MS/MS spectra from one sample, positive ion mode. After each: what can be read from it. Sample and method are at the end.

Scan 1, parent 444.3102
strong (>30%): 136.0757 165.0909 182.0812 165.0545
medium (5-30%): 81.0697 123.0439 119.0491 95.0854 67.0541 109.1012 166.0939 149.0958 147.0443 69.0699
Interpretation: [M+H]+ of FA 18:2 amide of tyrosine, C27H41NO4; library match, given at the level the spectrum supports. Double-bond position and branching are not determined. RT 480 s.
Fragment ions: m/z 182.0812 C9H12NO3+; m/z 165.0909 C10H13O2+; m/z 165.0545 C9H9O3+; m/z 149.0958 C10H13O+; m/z 147.0443 C9H7O2+; m/z 136.0757 C8H10NO+; m/z 123.0439 C7H7O2+; m/z 119.0491 C8H7O+; m/z 109.1012 C8H13+; m/z 95.0854 C7H11+; m/z 81.0697 C6H9+; m/z 69.0699 C5H9+; m/z 67.0541 C5H7+

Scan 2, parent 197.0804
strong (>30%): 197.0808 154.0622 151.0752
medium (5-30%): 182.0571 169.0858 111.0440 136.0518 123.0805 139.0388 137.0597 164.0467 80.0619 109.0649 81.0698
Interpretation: Composition C10H13O4+; not identified further. (p = 1.00). RT 502 s.
Fragment ions: m/z 197.0808 C10H13O4+ (precursor); m/z 182.0571 C9H10O4+•; m/z 169.0858 C9H13O3+ loss of CO; m/z 164.0467 C9H8O3+•; m/z 154.0622 C8H10O3+•; m/z 151.0752 C9H11O2+ loss of CH2O2; m/z 139.0388 C7H7O3+ loss of C3H6O; m/z 137.0597 C8H9O2+ loss of C2H4O2; m/z 136.0518 C8H8O2+•; m/z 123.0805 C8H11O+ loss of C2H2O3; m/z 111.0440 C6H7O2+ loss of C4H6O2; m/z 109.0649 C7H9O+ loss of C3H4O3; m/z 81.0698 C6H9+

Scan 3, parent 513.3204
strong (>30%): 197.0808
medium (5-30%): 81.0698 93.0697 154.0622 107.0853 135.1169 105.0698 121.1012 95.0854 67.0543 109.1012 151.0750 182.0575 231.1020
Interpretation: Ion formula probably C31H45O6+. (p = 0.69). RT 515 s.
Fragment ions: m/z 231.1020 C14H15O3+; m/z 197.0808 C10H13O4+; m/z 182.0575 C9H10O4+•; m/z 154.0622 C8H10O3+•; m/z 151.0750 C9H11O2+; m/z 135.1169 C10H15+; m/z 121.1012 C9H13+; m/z 109.1012 C8H13+; m/z 107.0853 C8H11+; m/z 105.0698 C8H9+; m/z 95.0854 C7H11+; m/z 93.0697 C7H9+; m/z 81.0698 C6H9+; m/z 67.0543 C5H7+

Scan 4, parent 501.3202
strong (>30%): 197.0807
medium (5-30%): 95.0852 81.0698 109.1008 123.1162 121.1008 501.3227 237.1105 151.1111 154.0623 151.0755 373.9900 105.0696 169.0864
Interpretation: Ion formula probably C30H45O6+. (p = 0.75). RT 544 s.
Fragment ions: m/z 501.3227 C30H45O6+ (precursor); m/z 197.0807 C10H13O4+; m/z 169.0864 C9H13O3+; m/z 151.1111 C10H15O+; m/z 151.0755 C9H11O2+; m/z 123.1162 C9H15+; m/z 121.1008 C9H13+; m/z 109.1008 C8H13+; m/z 105.0696 C8H9+; m/z 95.0852 C7H11+; m/z 81.0698 C6H9+

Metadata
Organism or sample type: Mus musculus
Acquired on: Q Exactive
Run details: extract: 70% methanol; material: cecum
Study: BAAT knockout mouse metabolome
